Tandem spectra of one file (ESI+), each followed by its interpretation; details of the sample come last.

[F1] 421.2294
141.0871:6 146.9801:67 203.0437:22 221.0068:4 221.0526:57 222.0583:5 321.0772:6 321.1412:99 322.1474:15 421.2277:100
Ion formula C18H39NaO7P+; adduct and structure open. Estimated probability 1.00. Elutes at 11.9 min.
Peak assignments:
  141.0871 C6H14NaO2+
  146.9801 C2H5NaO4P+
  203.0437 C6H13NaO4P+
  321.1412 C12H27NaO6P+
  421.2277 C18H39NaO7P+ precursor

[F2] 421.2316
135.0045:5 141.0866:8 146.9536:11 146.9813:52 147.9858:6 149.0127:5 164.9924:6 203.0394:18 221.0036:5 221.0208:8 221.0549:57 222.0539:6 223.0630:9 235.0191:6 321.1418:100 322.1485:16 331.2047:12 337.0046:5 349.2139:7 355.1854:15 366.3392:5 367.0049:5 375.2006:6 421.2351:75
Ion C18H39NaO7P+, likely [M+Na]+ of C18H39O7P; structure open. Class: Organic phosphoric acids and derivatives. Estimated probability 0.95. Elutes at 13.0 min.
Possible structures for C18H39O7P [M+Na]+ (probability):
  Tri(butoxyethyl)phosphate, CCCCOCCOP(=O)(OCCOCCCC)OCCOCCCC 16%
  something else 84%
Peak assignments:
  141.0866 C6H14NaO2+
  146.9813 C2H5NaO4P+
  321.1418 C12H27NaO6P+
  349.2139 C17H34O5P+ loss of CH5NaO2
  355.1854 C15H32O7P+ loss of C3H7Na
  421.2351 C18H39NaO7P+ precursor

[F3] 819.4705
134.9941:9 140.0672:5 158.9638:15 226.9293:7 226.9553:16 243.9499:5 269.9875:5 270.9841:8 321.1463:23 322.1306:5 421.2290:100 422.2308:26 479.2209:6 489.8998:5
Ion formula C36H78NaO14P2+; adduct and structure open. Estimated probability 0.99. Elutes at 11.4 min.

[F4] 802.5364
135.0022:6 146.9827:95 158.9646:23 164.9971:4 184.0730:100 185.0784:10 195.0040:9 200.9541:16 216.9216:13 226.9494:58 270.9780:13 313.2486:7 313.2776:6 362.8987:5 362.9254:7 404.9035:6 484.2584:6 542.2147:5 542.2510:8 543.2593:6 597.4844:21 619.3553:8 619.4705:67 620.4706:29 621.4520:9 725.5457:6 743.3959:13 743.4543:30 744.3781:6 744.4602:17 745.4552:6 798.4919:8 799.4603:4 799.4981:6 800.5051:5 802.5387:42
Ion formula C44H78NNaO8P+; adduct and structure open. This ion alone may not settle the call. Estimated probability 0.92. Elutes at 12.2 min.
Peak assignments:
  200.9541 C4H3NaO6P+
  484.2584 C26H40NNaO4P+
  725.5457 C42H78O7P+ loss of C2NNaO
  743.4543 C41H69NaO8P+ loss of C3H9N
  744.4602 C40H68NNaO8P+ loss of C4H10
  802.5387 C44H78NNaO8P+ precursor

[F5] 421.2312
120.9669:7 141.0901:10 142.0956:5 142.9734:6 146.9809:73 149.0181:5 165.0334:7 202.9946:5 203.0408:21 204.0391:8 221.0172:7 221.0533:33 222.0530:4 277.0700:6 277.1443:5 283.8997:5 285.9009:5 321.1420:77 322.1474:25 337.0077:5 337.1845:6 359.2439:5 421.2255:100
[M+Na]+ of C18H39O7P. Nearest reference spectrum Tri(butoxyethyl)phosphate, CCCCOCCOP(=O)(OCCOCCCC)OCCOCCCC; the fit is partial, so an isomer is as likely. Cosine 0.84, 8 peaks. Elutes at 13.0 min.
Peak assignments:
  120.9669 C2H2O4P+
  141.0901 C8H13O2+
  146.9809 C2H5NaO4P+
  221.0533 C6H15NaO5P+
  321.1420 C12H27NaO6P+

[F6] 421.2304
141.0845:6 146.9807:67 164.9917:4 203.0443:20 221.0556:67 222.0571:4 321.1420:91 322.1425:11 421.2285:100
Ion formula C18H39NaO7P+; adduct and structure open. Estimated probability 1.00. Elutes at 12.0 min.
Peak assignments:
  146.9807 C2H5NaO4P+
  164.9917 C2H7NaO5P+
  321.1420 C12H27NaO6P+
  421.2285 C18H39NaO7P+ precursor

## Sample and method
Source given for the study: animalia
Acquired on: maXis
Preparation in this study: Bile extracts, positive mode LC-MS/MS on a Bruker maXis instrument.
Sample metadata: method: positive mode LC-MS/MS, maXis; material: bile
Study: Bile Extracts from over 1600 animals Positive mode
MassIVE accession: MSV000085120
